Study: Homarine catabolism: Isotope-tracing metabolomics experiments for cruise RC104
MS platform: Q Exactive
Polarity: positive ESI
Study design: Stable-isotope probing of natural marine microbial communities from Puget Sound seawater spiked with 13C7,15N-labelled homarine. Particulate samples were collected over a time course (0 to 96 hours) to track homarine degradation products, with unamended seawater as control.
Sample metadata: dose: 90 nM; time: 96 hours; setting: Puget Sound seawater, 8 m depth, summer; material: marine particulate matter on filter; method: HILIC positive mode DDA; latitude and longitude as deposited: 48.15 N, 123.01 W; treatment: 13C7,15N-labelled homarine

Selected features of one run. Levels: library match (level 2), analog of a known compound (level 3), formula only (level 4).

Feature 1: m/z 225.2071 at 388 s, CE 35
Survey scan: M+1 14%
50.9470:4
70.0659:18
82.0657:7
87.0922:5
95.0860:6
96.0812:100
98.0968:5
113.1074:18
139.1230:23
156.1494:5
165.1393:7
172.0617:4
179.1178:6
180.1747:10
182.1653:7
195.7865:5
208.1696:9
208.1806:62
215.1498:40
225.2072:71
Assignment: Ion C12H25N4+, likely [M+H]+ of C12H24N4; structure open.
Possible structures for C12H24N4 [M+H]+ (probability): CC1CC2NC(C)NC3NC(C)CC(N1)C23: 14%; 5,12-dimethyl-1,4,8,11-tetrazacyclotetradeca-4,11-diene, CC1=NCCNCCC(C)=NCCNCC1: 10%; CC1CC2NC(C)CC3NC(C)CC(N1)N32: 4%; none of these: 72%

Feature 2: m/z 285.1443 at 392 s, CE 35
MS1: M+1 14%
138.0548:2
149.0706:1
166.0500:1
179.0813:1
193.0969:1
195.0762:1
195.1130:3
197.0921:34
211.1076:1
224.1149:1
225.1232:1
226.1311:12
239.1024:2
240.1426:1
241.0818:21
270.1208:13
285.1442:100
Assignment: Palythene, C13H20N2O5, [M+H]+, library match (level 2). SMILES C(O)C1(O)CC(=NCC(=O)O)C(OC)=C(NC=CC)C1 Alternative with the same formula: CCC=NC1=C(OC)C(=NCC(=O)O)CC(O)(CO)C1. Belongs to Organic acids and derivatives / Carboxylic acids and derivatives.

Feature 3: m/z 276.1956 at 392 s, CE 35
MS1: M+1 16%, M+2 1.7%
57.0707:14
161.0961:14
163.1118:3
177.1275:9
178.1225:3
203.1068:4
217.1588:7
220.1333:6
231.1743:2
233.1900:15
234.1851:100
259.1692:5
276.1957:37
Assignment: The ion is C17H26NO2+.
Possible structures for C17H25NO2 [M+H]+ (probability): CC(C)(C)c1cc(C2CC(=O)N2)cc(C(C)(C)C)c1O (in silico): 10%; 3-(3,5-ditert-butyl-2-hydroxyphenyl)prop-2-enamide, CC(C)(C)c1cc(C=CC(N)=O)c(O)c(C(C)(C)C)c1: 3%; none of these: 87%

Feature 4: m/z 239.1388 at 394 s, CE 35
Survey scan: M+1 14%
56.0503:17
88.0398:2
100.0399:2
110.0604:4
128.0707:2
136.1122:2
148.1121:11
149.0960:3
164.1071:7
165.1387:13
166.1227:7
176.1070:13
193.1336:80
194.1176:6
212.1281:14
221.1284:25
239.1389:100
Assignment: The ion is C12H19N2O3+. Likely class: Carboxylic acids and derivatives.
Possible structures for C12H18N2O3 [M+H]+ (probability): O=C(O)C1C2CNCC(C2)C2CCCC(=O)N21: 4%; 2-amino-6-(2-formyl-5-methylpyrrol-1-yl)hexanoic acid, Cc1ccc(C=O)n1CCCCC(N)C(=O)O (in silico): 4%; O=C(O)C1CC2(CN1)CC1(CCCC1)NC2=O: 3%; none of these: 89%

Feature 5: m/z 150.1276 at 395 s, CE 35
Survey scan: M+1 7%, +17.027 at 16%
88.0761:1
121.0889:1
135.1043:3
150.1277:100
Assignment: The ion is C10H16N+.

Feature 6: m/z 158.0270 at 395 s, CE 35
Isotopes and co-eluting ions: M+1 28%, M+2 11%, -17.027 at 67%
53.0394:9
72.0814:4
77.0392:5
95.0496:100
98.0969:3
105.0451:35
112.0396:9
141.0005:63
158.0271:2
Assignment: C6H7NO2S, seen as [M+H]+. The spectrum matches Benzenesulfonamide, N=S(=O)(O)c1ccccc1 (MSI level 2).

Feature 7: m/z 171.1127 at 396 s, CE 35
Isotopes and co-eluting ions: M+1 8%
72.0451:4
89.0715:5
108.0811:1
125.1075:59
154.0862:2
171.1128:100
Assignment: Ion C8H15N2O2+, likely [M+H]+ of C8H14N2O2; structure open. Likely class: Carboxylic acids and derivatives.

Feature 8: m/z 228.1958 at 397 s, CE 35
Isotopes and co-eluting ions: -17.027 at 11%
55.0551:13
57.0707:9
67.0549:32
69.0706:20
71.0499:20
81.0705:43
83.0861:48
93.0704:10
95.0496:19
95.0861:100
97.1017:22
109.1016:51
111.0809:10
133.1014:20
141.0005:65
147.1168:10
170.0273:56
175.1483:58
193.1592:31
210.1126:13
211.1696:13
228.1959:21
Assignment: The ion is C13H26NO2+.

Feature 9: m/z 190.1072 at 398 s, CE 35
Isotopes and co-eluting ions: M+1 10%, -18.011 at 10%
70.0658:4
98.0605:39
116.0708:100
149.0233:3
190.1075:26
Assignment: The ion is C8H16NO4+. Likely class: Carboxylic acids and derivatives.

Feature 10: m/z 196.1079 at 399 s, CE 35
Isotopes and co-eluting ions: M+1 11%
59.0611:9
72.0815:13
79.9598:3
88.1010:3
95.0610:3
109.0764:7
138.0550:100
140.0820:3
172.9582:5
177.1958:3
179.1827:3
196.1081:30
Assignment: Ion formula probably C9H14N3O2+.

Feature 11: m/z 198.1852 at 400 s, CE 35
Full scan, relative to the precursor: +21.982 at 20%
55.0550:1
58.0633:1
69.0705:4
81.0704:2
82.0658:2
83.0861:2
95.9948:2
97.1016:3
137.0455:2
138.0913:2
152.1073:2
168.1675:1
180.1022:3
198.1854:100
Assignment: The ion is C12H24NO+.
Possible structures for C12H23NO [M+H]+ (probability): Azacyclotridecan-2-one, O=C1CCCCCCCCCCCN1: 13%; 4-(2,2,3-trimethylcyclopentyl)butanamide, CC1CCC(CCCC(N)=O)C1(C)C: 4%; none of these: 83%

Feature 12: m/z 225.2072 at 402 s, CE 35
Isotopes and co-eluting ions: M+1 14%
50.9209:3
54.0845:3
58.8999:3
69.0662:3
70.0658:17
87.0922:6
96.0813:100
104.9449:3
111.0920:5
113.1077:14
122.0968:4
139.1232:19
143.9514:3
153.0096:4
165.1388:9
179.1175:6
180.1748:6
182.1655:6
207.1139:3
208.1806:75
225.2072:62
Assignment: Ion C12H25N4+, likely [M+H]+ of C12H24N4; structure open.
Possible structures for C12H24N4 [M+H]+ (probability): CC1CC2NC(C)NC3NC(C)CC(N1)C23: 14%; 5,12-dimethyl-1,4,8,11-tetrazacyclotetradeca-4,11-diene, CC1=NCCNCCC(C)=NCCNCC1: 10%; CC1CC2NC(C)CC3NC(C)CC(N1)N32: 4%; none of these: 72%
